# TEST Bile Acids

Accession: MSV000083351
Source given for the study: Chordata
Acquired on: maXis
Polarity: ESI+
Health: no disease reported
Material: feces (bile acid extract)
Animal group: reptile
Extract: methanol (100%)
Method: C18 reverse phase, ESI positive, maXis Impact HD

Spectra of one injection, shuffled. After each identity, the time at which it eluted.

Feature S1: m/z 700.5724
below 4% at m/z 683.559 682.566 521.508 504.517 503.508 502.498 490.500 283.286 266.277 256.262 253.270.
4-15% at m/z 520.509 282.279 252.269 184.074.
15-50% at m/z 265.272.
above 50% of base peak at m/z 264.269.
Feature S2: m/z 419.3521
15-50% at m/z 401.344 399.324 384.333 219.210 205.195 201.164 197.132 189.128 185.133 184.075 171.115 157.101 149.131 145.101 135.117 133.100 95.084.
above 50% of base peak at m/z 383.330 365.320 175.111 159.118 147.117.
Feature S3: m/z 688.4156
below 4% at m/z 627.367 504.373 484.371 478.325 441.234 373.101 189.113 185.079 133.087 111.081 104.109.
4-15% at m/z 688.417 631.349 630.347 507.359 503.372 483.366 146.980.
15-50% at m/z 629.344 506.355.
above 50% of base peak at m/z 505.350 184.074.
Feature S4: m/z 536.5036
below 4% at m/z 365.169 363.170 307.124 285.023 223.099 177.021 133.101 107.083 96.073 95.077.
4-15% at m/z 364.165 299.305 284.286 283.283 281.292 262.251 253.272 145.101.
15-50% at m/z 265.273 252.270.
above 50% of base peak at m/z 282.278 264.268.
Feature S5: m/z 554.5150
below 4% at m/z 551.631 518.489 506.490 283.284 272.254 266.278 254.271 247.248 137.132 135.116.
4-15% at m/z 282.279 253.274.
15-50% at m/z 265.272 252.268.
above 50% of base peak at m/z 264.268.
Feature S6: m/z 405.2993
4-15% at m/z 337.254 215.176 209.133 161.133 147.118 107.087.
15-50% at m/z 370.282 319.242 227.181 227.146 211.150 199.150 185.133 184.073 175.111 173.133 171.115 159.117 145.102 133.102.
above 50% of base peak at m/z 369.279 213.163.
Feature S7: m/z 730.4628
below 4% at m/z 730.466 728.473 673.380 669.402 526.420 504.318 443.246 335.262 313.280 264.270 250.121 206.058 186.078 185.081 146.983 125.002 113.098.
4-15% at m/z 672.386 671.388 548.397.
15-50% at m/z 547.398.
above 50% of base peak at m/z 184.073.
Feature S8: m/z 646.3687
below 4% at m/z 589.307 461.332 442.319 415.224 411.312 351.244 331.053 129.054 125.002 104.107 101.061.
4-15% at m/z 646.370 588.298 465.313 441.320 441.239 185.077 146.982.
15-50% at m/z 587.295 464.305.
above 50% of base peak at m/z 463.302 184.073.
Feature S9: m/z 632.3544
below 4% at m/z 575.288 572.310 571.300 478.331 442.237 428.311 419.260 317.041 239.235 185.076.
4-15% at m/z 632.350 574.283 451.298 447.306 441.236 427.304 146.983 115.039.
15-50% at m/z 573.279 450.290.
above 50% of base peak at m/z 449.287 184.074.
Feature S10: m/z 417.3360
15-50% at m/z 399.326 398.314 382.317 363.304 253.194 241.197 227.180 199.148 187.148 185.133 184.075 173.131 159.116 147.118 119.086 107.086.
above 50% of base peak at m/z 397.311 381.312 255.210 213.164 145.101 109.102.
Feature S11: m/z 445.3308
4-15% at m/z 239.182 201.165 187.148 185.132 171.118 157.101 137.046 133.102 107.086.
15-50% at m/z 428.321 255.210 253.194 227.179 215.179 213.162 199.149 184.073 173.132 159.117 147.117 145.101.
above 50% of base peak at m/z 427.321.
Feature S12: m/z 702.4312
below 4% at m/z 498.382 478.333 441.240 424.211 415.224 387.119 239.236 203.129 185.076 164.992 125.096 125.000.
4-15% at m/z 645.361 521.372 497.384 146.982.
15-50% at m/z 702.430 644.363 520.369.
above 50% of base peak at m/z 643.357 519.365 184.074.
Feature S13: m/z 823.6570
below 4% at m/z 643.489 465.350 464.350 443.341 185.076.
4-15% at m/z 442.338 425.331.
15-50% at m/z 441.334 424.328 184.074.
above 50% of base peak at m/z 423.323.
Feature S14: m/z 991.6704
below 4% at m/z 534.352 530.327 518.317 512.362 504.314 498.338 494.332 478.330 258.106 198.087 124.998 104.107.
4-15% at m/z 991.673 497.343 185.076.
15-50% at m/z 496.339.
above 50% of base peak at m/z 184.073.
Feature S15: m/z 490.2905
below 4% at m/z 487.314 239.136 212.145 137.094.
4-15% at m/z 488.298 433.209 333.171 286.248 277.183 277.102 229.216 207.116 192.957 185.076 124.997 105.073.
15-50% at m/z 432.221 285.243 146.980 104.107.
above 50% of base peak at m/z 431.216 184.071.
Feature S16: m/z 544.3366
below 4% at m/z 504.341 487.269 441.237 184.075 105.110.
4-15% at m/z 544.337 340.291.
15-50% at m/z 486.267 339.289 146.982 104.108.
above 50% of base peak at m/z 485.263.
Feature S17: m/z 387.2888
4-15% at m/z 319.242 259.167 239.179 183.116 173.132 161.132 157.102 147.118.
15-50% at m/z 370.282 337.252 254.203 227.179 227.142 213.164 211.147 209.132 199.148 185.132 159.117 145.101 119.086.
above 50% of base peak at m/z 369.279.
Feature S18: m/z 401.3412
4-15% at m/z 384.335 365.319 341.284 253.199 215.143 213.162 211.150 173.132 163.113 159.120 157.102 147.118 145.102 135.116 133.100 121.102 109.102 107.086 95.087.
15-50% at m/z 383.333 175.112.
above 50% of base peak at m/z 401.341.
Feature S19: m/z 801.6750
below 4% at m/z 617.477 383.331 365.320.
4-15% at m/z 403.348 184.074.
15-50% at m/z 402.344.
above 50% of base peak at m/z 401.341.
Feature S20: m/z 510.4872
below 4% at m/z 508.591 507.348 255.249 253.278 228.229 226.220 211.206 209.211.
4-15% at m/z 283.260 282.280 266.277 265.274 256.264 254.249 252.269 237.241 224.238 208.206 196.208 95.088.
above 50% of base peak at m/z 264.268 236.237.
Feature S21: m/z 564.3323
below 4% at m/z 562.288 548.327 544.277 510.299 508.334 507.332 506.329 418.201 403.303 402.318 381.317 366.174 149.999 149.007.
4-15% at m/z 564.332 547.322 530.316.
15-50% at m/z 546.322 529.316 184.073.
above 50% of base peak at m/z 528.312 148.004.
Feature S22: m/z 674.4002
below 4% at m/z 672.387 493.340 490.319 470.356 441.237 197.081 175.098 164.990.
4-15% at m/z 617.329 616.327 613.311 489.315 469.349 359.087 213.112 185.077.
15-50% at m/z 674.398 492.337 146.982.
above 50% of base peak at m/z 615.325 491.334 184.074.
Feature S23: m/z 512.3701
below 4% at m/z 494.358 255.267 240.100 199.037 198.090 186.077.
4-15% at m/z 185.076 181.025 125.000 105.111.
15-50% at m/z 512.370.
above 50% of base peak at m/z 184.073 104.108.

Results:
S1 (700.5724): HexCer 18:1;O2/16:0, C40H77NO8, [M+H]+; hexosylceramide by its class-specific fragments. Eluted at 8.53 min.
Peak assignments: 252.269 C17H34N+; 264.269 C18H34N+; 282.279 C18H36NO+; 520.509 C34H66NO2+
S2 (419.3521): Tentative: cholestan-6-oxo-3,5-diol (LMST01010126) (C27H46O3, [M+H]+), CC(C)CCCC(C)C1CCC2C3CC(=O)C4(O)CC(O)CCC4(C)C3CCC12C, or a close isomer. Eluted at 7.61 min.
Peak assignments: 133.100 C10H13+; 135.117 C10H15+; 145.101 C11H13+; 147.117 C11H15+; 157.101 C12H13+; 159.118 C12H15+; 175.111 C12H15O+; 185.133 C14H17+; 189.128 C13H17O+; 197.132 C15H17+; 365.320 C27H41+ (loss of 3 H2O); 383.330 C27H43O+ (loss of 2 H2O)
S3 (688.4156): [M+Na]+ of PC 25:1;O2, C33H64NO10P. Eluted at 6.73 min.
Peak assignments: 146.980 C3HNO6+•; 483.366 C26H52NaO6+; 505.350 C28H50NaO6+; 629.344 C30H55NaO10P+ (loss of C3H9N); 688.417 precursor
S4 (536.5036): Cer 18:1;O2/16:1, C34H65NO3, [M+H]+; ceramide by its class-specific fragments. Eluted at 9.00 min.
Peak assignments: 145.101 C11H13+; 264.268 C18H34N+; 282.278 C18H36NO+
S5 (554.5150): Likely formula C34H67NO4 ([M+H]+, ion C34H68NO4+). Likely class: Sphingolipids. Eluted at 8.99 min.
Peak assignments: 252.268 C17H34N+; 264.268 C18H34N+; 282.279 C18H36NO+
S6 (405.2993): The ion is best explained as C25H41O4+. Eluted at 5.56 min.
Peak assignments: 133.102 C10H13+; 145.102 C11H13+; 147.118 C11H15+; 159.117 C12H15+; 161.133 C12H17+; 173.133 C13H17+; 185.133 C14H17+; 209.133 C16H17+; 213.163 C16H21+; 319.242 C24H31+ (loss of CH10O4); 337.254 C24H33O+ (loss of CH8O3); 369.279 C25H37O2+ (loss of 2 H2O)
S7 (730.4628): The ion is C36H70NNaO10P+. Eluted at 7.46 min.
Peak assignments: 671.388 C33H61NaO10P+ (loss of C3H9N); 672.386 C32H60NNaO10P+ (loss of C4H10); 730.466 precursor
S8 (646.3687): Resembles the [M+Na]+ spectrum of PC 21:1;O2 (m/z 632.3534); the precursor differs by +CH2. 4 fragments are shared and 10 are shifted. Likely C30H58NO10P, observed as [M+Na]+. The formula is firmer than the structure. Eluted at 6.36 min.
Peak assignments: 101.061 C5H9O2+; 104.107 C5H14NO+; 146.982 C2H5NaO4P+; 441.239 C21H39NaO6P+; 463.302 C25H44NaO6+; 587.295 C27H49NaO10P+ (loss of C3H9N); 646.370 precursor
S9 (632.3544): Tentative: PC 21:1;O2 (C29H56NO10P, [M+Na]+). Eluted at 6.26 min.
Peak assignments: 115.039 C5H7O3+; 146.983 C2H5NaO4P+; 449.287 C24H42NaO6+; 573.279 C26H47NaO10P+ (loss of C3H9N); 632.350 precursor
S10 (417.3360): Precursor ion composition C27H45O3+; no structure assigned. Eluted at 5.68 min.
Peak assignments: 107.086 C8H11+; 109.102 C8H13+; 119.086 C9H11+; 145.101 C11H13+; 147.118 C11H15+; 185.133 C14H17+; 187.148 C14H19+; 199.148 C15H19+; 213.164 C16H21+; 227.180 C17H23+; 255.210 C19H27+; 363.304 C27H39+ (loss of 3 H2O); 399.326 C27H43O2+ (loss of H2O)
S11 (445.3308): Likely formula C28H48O6 ([M+H-2H2O]+, ion C28H45O4+). Eluted at 5.60 min.
Peak assignments: 107.086 C8H11+; 133.102 C10H13+; 145.101 C11H13+; 147.117 C11H15+; 157.101 C12H13+; 159.117 C12H15+; 171.118 C13H15+; 173.132 C13H17+; 185.132 C14H17+; 187.148 C14H19+; 199.149 C15H19+; 201.165 C15H21+; 215.179 C16H23+; 227.179 C17H23+; 427.321 C28H43O3+ (loss of H2O)
S12 (702.4312): Likely formula C34H66NO10P ([M+Na]+, ion C34H66NNaO10P+). (p = 0.96). Eluted at 6.90 min.
Peak assignments: 146.982 C2H5NaO4P+; 497.384 C29H53O6+; 519.365 C29H52NaO6+; 643.357 C31H57NaO10P+ (loss of C3H9N); 702.430 precursor
S13 (823.6570): Level 4: C54H88NaO4+. Eluted at 7.95 min.
Peak assignments: 423.323 C27H44NaO2+; 441.334 C27H46NaO3+
S14 (991.6704): The ion is C48H101N2O14P2+. (p = 0.98). Eluted at 5.77 min.
Peak assignments: 496.339 C24H51NO7P+; 991.673 precursor
S15 (490.2905): The ion is C22H46NNaO7P+. Eluted at 5.37 min.
Peak assignments: 104.107 C5H14NO+; 229.216 C14H29O2+; 285.243 C17H33O3+; 431.216 C19H37NaO7P+ (loss of C3H9N)
S16 (544.3366): Likely formula C26H52NO7P ([M+Na]+, ion C26H52NNaO7P+). (p = 0.99). Eluted at 5.97 min.
Peak assignments: 104.108 C5H14NO+; 146.982 C2H5NaO4P+; 339.289 C21H39O3+; 485.263 C23H43NaO7P+ (loss of C3H9N); 544.337 precursor
S17 (387.2888): The ion is C25H39O3+. Likely class: Steroids and steroid derivatives. Eluted at 5.54 min.
Peak assignments: 119.086 C9H11+; 145.101 C11H13+; 147.118 C11H15+; 157.102 C12H13+; 159.117 C12H15+; 161.132 C12H17+; 173.132 C13H17+; 183.116 C14H15+; 185.132 C14H17+; 199.148 C15H19+; 209.132 C16H17+; 213.164 C16H21+; 227.142 C16H19O+; 227.179 C17H23+; 239.179 C18H23+; 254.203 C19H26+•; 319.242 C24H31+ (loss of CH8O3); 337.252 C24H33O+ (loss of CH6O2); 369.279 C25H37O2+ (loss of H2O)
S18 (401.3412): The ion is C27H45O2+. Eluted at 7.92 min.
Peak assignments: 107.086 C8H11+; 121.102 C9H13+; 135.116 C10H15+; 145.102 C11H13+; 147.118 C11H15+; 163.113 C11H15O+; 175.112 C12H15O+; 215.143 C15H19O+; 341.284 C24H37O+ (loss of C3H8O); 365.319 C27H41+ (loss of 2 H2O); 383.333 C27H43O+ (loss of H2O); 401.341 precursor
Structure candidates for C27H44O2 [M+H]+, most likely first: alfacalcidol, C=C1C(=CC=C2CCCC3(C)C2CCC3C(C)CCCC(C)C)CC(O)CC1O, p=0.27; 7-Oxocholesterol, CC(C)CCCC(C)C1CCC2C3C(=O)C=C4CC(O)CCC4(C)C3CCC12C, p=0.12; Calcidiol, C=C1CCC(O)CC1=CC=C1CCCC2(C)C1CCC2C(C)CCCC(C)(C)O, p=0.10; not listed, p=0.51
S19 (801.6750): The ion is C54H89O4+. (p = 1.00). Eluted at 7.96 min.
Peak assignments: 401.341 C27H45O2+
S20 (510.4872): [M+H]+ of Cer 32:1;O2, C32H63NO3 (rule-based lipid annotation). Eluted at 8.88 min.
Peak assignments: 208.206 C14H26N+; 224.238 C15H30N+; 236.237 C16H30N+; 252.269 C17H34N+; 254.249 C16H32NO+; 256.264 C16H34NO+; 264.268 C18H34N+; 282.280 C18H36NO+
S21 (564.3323): Likely formula C29H51NO6S ([M+Na]+, ion C29H51NNaO6S+). (p = 0.98). Eluted at 5.31 min.
Peak assignments: 546.322 C29H49NNaO5S+ (loss of H2O); 564.332 precursor
Structure candidates for C29H51NO6S [M+Na]+, most likely first: 3alpha,7alpha-dihydroxy-5beta-cholestan-26-oyl taurine, CC(CCCC(C)C1CCC2C3C(O)CC4CC(O)CCC4(C)C3CCC12C)C(=O)NCCS(=O)(=O)O, p=0.30; CC(CCCCCC(=O)NCCS(=O)(=O)O)C1CCC2C3CCC4CC(O)CCC4(C)C3CC(O)C12C (in silico), p=0.03; not listed, p=0.67
S22 (674.4002): The ion is C32H62NNaO10P+. (p = 0.94). Eluted at 6.23 min.
Peak assignments: 146.982 C2H5NaO4P+; 213.112 C11H17O4+; 469.349 C25H50NaO6+; 489.315 C29H46O4P+; 491.334 C27H48NaO6+; 615.325 C29H53NaO10P+ (loss of C3H9N); 674.398 precursor
S23 (512.3701): The ion is C25H55NO7P+. Eluted at 5.76 min.
Peak assignments: 104.108 C5H14NO+; 125.000 C2H6O4P+; 181.025 C5H10O5P+; 512.370 precursor
